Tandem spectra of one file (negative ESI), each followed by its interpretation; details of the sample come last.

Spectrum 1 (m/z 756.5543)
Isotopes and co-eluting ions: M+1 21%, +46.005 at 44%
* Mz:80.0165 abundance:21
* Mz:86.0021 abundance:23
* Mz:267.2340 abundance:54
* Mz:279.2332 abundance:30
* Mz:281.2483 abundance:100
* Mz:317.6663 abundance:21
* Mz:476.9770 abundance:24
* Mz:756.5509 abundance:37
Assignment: C42H79NO8P-; most likely C42H80NO8P as [M-H]-. No structure assigned. Likely class: Glycerophospholipids. (p = 0.94). Observed at 792 s. CE 30.
Fragment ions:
  m/z 756.5509 precursor
  m/z 281.2483 C18H33O2-
  m/z 279.2332 C18H31O2-
  m/z 267.2340 C17H31O2-

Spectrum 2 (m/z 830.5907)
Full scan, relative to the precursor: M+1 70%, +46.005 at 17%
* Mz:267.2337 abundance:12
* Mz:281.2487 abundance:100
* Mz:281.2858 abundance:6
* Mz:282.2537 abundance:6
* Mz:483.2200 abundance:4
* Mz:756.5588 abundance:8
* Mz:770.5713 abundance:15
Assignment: C45H85NO10P-; most likely C44H84NO8P as [M+HCOO]-. No structure assigned. Likely class: Glycerophospholipids. (p = 0.92). Observed at 787 s. CE 30.
Fragment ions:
  m/z 770.5713 C43H81NO8P- (loss of C2H4O2)
  m/z 281.2858 C19H37O-
  m/z 281.2487 C18H33O2-
  m/z 267.2337 C17H31O2-

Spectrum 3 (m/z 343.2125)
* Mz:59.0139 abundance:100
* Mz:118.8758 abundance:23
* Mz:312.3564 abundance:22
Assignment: Ion formula C18H31O6-; adduct and structure open. (p = 0.90). Observed at 792 s. CE 30.
Fragment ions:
  m/z 59.0139 C2H3O2-

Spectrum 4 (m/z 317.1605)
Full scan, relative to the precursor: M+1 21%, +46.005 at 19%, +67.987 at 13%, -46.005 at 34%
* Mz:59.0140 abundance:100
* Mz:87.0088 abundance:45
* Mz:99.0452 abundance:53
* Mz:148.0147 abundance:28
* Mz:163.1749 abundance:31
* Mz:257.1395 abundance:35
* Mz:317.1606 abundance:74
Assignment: Ion formula C15H25O7-; adduct and structure open. (p = 0.98). Observed at 788 s. CE 30.
Fragment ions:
  m/z 317.1606 precursor
  m/z 257.1395 C13H21O5- (loss of C2H4O2)
  m/z 99.0452 C5H7O2-
  m/z 87.0088 C3H3O3-
  m/z 59.0140 C2H3O2-

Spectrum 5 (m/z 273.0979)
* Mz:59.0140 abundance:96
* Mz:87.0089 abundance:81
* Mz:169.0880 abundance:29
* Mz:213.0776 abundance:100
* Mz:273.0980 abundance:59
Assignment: Ion formula C12H17O7-; adduct and structure open. (p = 0.99). Observed at 791 s. CE 30.
Fragment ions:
  m/z 273.0980 precursor
  m/z 213.0776 C10H13O5- (loss of C2H4O2)
  m/z 169.0880 C9H13O3-
  m/z 87.0089 C3H3O3-
  m/z 59.0140 C2H3O2-

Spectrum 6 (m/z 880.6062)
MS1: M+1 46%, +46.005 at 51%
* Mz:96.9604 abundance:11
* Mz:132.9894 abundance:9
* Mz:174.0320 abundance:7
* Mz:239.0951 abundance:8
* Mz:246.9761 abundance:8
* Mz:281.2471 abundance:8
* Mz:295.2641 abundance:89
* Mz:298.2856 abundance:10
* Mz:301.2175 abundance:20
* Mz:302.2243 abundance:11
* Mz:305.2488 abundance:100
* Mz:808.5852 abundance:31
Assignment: C49H87NO10P-; most likely C48H86NO8P as [M+HCOO]-. No structure assigned. Likely class: Glycerophospholipids. (p = 0.91). Observed at 788 s. CE 30.
Fragment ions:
  m/z 808.5852 C46H83NO8P- (loss of C3H4O2)
  m/z 305.2488 C20H33O2-
  m/z 302.2243 C20H30O2-•
  m/z 301.2175 C20H29O2-
  m/z 295.2641 C19H35O2-
  m/z 174.0320 C6H9NO3P-

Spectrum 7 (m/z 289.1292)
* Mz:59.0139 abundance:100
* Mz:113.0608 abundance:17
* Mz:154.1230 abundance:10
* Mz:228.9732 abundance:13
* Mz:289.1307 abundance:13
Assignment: Ion formula C13H21O7-; adduct and structure open. (p = 0.93). Observed at 791 s. CE 30.
Fragment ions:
  m/z 289.1307 precursor
  m/z 113.0608 C6H9O2-
  m/z 59.0139 C2H3O2-

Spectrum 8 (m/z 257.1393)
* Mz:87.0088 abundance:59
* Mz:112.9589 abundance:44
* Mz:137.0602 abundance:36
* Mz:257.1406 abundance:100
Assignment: Ion formula C13H21O5-; adduct and structure open. (p = 0.91). Observed at 790 s. CE 30.
Fragment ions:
  m/z 257.1406 precursor
  m/z 137.0602 C8H9O2-
  m/z 87.0088 C3H3O3-

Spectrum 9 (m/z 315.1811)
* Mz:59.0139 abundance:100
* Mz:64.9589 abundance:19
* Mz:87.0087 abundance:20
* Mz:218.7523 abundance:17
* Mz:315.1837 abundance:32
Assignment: Ion formula C16H27O6-; adduct and structure open. (p = 0.97). Observed at 792 s. CE 30.
Fragment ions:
  m/z 315.1837 precursor
  m/z 87.0087 C3H3O3-
  m/z 59.0139 C2H3O2-

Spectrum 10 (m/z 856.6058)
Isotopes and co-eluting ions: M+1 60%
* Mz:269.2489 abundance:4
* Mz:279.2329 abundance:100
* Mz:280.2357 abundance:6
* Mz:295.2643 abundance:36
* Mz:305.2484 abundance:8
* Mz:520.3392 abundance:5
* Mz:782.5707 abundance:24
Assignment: phosphatidylcholine; PC 18:2_19:1; C45H84NO8P; [M+CH3COO]-. Chain lengths come from the fragments; sn-positions and double-bond positions are open. Observed at 791 s. CE 30.
Fragment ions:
  m/z 782.5707 C44H81NO8P- (loss of C3H6O2)
  m/z 305.2484 C20H33O2-
  m/z 295.2643 C19H35O2-
  m/z 279.2329 C18H31O2-
  m/z 269.2489 C17H33O2-

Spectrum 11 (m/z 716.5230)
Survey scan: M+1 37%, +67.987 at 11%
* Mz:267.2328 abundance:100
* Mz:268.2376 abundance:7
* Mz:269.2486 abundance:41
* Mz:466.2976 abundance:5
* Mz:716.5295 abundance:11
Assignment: C39H75NO8P-; most likely C39H76NO8P as [M-H]-. No structure assigned. Likely class: Glycerophospholipids. (p = 1.00). Observed at 789 s. CE 30.
Fragment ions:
  m/z 716.5295 precursor
  m/z 269.2486 C17H33O2-
  m/z 267.2328 C17H31O2-

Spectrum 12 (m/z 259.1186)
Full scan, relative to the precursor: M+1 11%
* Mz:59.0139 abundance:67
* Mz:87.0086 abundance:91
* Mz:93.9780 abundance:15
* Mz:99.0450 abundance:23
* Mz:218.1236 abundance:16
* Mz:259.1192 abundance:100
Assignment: Ion formula C12H19O6-; adduct and structure open. (p = 0.97). Observed at 790 s. CE 30.
Fragment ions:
  m/z 259.1192 precursor
  m/z 99.0450 C5H7O2-
  m/z 87.0086 C3H3O3-
  m/z 59.0139 C2H3O2-

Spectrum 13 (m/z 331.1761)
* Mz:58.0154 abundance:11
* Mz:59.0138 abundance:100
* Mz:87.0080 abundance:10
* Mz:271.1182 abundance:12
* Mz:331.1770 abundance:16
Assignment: Ion formula C16H27O7-; adduct and structure open. (p = 0.98). Observed at 789 s. CE 30.
Fragment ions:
  m/z 331.1770 precursor
  m/z 271.1182 C13H19O6- (loss of C3H8O)
  m/z 87.0080 C3H3O3-
  m/z 59.0138 C2H3O2-

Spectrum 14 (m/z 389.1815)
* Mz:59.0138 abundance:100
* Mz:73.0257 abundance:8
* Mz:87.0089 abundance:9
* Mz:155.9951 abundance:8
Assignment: Ion formula C18H29O9-; adduct and structure open. (p = 0.97). Observed at 788 s. CE 30.
Fragment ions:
  m/z 87.0089 C3H3O3-
  m/z 59.0138 C2H3O2-

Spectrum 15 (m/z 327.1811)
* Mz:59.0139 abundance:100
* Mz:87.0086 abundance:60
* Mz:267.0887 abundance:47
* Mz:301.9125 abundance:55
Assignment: Ion formula C17H27O6-; adduct and structure open. (p = 0.98). Observed at 787 s. CE 30.
Fragment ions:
  m/z 87.0086 C3H3O3-
  m/z 59.0139 C2H3O2-

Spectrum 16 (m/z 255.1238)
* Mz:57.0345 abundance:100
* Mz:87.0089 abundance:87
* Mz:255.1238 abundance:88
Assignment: Ion formula C13H19O5-; adduct and structure open. (p = 0.95). Observed at 790 s. CE 30.
Fragment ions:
  m/z 255.1238 precursor
  m/z 87.0089 C3H3O3-
  m/z 57.0345 C3H5O-

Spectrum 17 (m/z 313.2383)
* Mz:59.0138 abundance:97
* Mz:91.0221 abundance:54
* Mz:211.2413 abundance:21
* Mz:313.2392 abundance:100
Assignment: Ion formula C18H33O4-; adduct and structure open. (p = 0.95). Observed at 789 s. CE 30.
Fragment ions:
  m/z 313.2392 precursor
  m/z 59.0138 C2H3O2-

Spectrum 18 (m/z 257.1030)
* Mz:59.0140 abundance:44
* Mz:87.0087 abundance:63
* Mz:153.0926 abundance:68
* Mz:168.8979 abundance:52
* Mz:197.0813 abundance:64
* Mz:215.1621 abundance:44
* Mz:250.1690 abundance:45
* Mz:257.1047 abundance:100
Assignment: Ion formula C12H17O6-; adduct and structure open. (p = 0.94). Observed at 788 s. CE 30.
Fragment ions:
  m/z 257.1047 precursor
  m/z 197.0813 C10H13O4- (loss of C2H4O2)
  m/z 153.0926 C9H13O2-
  m/z 87.0087 C3H3O3-
  m/z 59.0140 C2H3O2-

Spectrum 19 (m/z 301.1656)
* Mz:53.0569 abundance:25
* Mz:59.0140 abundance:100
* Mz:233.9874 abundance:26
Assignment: Ion formula C15H25O6-; adduct and structure open. (p = 0.94). Observed at 788 s. CE 30.
Fragment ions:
  m/z 59.0140 C2H3O2-

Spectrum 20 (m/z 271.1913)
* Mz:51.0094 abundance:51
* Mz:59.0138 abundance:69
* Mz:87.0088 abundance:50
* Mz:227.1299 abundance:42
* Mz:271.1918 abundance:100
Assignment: Ion formula C15H27O4-; adduct and structure open. (p = 0.99). Observed at 787 s. CE 30.
Fragment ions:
  m/z 271.1918 precursor
  m/z 87.0088 C3H3O3-
  m/z 59.0138 C2H3O2-
  m/z 51.0094 H3O3-

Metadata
Sample origin: Caenorhabditis elegans
Mass spectrometer: Thermo Orbitrap ID-X Tribrid
Study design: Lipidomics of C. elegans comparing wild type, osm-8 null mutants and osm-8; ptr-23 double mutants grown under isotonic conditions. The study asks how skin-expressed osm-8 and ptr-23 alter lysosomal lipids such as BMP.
Method: negative mode lipidomics, C18
Genotype: wild type
Material: whole worms (day 1 adults)
Medium: NGM plates with OP50, 51 mM NaCl
Time: day 1 adult
Dataset: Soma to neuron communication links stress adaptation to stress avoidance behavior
